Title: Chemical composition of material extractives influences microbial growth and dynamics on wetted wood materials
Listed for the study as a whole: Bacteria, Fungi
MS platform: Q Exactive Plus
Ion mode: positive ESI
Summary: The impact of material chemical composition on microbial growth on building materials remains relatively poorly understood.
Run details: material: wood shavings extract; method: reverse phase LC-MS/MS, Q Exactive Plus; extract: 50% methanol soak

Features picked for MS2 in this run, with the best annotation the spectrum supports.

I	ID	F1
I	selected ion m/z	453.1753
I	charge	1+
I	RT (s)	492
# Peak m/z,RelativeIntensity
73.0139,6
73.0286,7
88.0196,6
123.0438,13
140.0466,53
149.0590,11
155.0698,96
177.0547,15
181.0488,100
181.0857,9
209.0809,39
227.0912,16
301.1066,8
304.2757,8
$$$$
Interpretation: Ion formula C22H29O10+; adduct and structure open. Class: Organooxygen compounds.
Annotated peaks: 73.0286 C3H5O2+; 123.0438 C7H7O2+; 140.0466 C7H8O3+•; 149.0590 C9H9O2+; 155.0698 C8H11O3+; 177.0547 C10H9O3+; 181.0488 C9H9O4+; 181.0857 C10H13O3+; 209.0809 C11H13O4+; 227.0912 C11H15O5+; 301.1066 C17H17O5+

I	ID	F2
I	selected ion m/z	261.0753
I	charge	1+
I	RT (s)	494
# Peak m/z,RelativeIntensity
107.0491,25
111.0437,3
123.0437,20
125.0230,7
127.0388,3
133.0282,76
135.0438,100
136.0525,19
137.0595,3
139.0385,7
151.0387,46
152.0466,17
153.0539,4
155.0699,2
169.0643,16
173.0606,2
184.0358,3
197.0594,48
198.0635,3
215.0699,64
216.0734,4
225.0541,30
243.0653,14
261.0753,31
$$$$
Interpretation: Ion formula C14H13O5+; adduct and structure open.
Annotated peaks: 107.0491 C7H7O+; 123.0437 C7H7O2+; 125.0230 C6H5O3+; 133.0282 C8H5O2+; 135.0438 C8H7O2+; 136.0525 C8H8O2+•; 139.0385 C7H7O3+; 151.0387 C8H7O3+; 152.0466 C8H8O3+•; 169.0643 C12H9O+ (loss of C2H4O4); 197.0594 C13H9O2+ (loss of CH2O2 + H2O); 215.0699 C13H11O3+ (loss of CH2O2); 225.0541 C14H9O3+ (loss of 2 H2O); 243.0653 C14H11O4+ (loss of H2O); 261.0753 C14H13O5+ (precursor)

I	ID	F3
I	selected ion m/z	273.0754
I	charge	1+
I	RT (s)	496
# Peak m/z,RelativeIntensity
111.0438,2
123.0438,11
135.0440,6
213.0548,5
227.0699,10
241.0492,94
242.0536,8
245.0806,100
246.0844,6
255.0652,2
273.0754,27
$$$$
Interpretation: Ion formula C15H13O5+; adduct and structure open.
Annotated peaks: 123.0438 C7H7O2+; 135.0440 C8H7O2+; 213.0548 C13H9O3+ (loss of C2H4O2); 227.0699 C14H11O3+ (loss of CH2O2); 241.0492 C14H9O4+ (loss of CH4O); 245.0806 C14H13O4+ (loss of CO); 273.0754 C15H13O5+ (precursor)

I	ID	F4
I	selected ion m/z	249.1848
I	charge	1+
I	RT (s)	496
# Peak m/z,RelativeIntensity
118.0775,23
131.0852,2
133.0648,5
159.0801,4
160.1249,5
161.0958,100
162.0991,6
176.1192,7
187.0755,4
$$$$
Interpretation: Ion formula C16H25O2+; adduct and structure open. Possibly formed in the source.
Annotated peaks: 118.0775 C9H10+•; 133.0648 C9H9O+; 161.0958 C11H13O+ (loss of C5H12O)

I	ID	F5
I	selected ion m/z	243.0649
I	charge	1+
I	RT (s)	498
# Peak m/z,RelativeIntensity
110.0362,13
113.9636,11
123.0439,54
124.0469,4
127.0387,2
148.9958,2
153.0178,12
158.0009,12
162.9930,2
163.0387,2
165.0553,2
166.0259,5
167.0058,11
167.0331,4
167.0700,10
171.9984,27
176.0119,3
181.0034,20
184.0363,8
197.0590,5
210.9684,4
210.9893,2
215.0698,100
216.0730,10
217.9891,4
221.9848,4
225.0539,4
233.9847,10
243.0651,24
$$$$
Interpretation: Ion formula C14H11O4+; adduct and structure open.
Annotated peaks: 110.0362 C6H6O2+•; 123.0439 C7H7O2+; 153.0178 C7H5O4+ (loss of C7H6); 167.0331 C8H7O4+ (loss of C6H4); 197.0590 C13H9O2+ (loss of CH2O2); 215.0698 C13H11O3+ (loss of CO); 243.0651 C14H11O4+ (precursor)

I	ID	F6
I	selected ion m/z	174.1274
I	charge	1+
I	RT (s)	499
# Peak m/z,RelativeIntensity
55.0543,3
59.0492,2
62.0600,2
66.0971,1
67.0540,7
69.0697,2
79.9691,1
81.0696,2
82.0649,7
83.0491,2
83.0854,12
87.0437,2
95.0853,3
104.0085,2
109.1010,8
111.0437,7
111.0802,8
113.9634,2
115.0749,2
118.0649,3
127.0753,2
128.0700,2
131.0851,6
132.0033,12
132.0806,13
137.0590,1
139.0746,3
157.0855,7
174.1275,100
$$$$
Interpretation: Ion formula C12H16N+; adduct and structure open.
Annotated peaks: 55.0543 C4H7+; 67.0540 C5H7+; 69.0697 C5H9+; 81.0696 C6H9+ (loss of C6H7N); 82.0649 C5H8N+ (loss of C7H8); 83.0854 C6H11+ (loss of C6H5N); 95.0853 C7H11+ (loss of C5H5N); 109.1010 C8H13+ (loss of C4H3N); 118.0649 C8H8N+ (loss of C4H8); 131.0851 C10H11+ (loss of C2H5N); 132.0806 C9H10N+ (loss of C3H6); 174.1275 C12H16N+ (precursor)

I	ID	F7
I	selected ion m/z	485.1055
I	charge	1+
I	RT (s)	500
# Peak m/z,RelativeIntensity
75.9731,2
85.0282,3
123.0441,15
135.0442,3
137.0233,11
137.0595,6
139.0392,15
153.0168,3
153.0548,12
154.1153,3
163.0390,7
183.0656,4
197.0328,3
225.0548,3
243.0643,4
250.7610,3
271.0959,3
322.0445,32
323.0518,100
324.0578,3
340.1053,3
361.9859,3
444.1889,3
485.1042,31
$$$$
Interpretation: C22H22NaO11+; most likely C22H22O11 as [M+Na]+. No structure assigned.
Chance of each structure for C22H22O11 [M+Na]+: COc1cc(O)c2c(=O)c(OC3OC(CO)C(O)C(O)C3O)c(-c3ccc(O)cc3)oc2c1: 0.17; Tectoridin, COc1c(OC2OC(CO)C(O)C(O)C2O)cc2occ(-c3ccc(O)cc3)c(=O)c2c1O: 0.05; COc1cc2oc(-c3ccc(O)cc3)cc(=O)c2c(O)c1OC1OC(CO)C(O)C(O)C1O: 0.04; 4-methoxy-kaempferol-3-O-hexoside, COc1ccc(-c2oc3cc(O)cc(O)c3c(=O)c2OC2OC(CO)C(O)C(O)C2O)cc1: 0.04; not listed: 0.70
Annotated peaks: 123.0441 C7H7O2+; 137.0233 C7H5O3+; 137.0595 C8H9O2+; 139.0392 C7H7O3+; 153.0548 C8H9O3+; 163.0390 C9H7O3+; 243.0643 C14H11O4+; 322.0445 C16H11NaO6+•; 323.0518 C16H12NaO6+; 485.1042 C22H22NaO11+ (precursor)

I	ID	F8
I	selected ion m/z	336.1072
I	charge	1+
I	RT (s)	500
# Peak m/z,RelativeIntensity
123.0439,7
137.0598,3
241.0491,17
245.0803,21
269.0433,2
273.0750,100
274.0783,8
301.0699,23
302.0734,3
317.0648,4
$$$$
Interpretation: Ion formula C16H18NO7+; adduct and structure open.
Annotated peaks: 123.0439 C7H7O2+; 241.0491 C14H9O4+ (loss of C2H9NO3); 245.0803 C14H13O4+ (loss of C2H5NO3); 273.0750 C15H13O5+ (loss of CH5NO2); 301.0699 C16H13O6+ (loss of H2O + NH3)
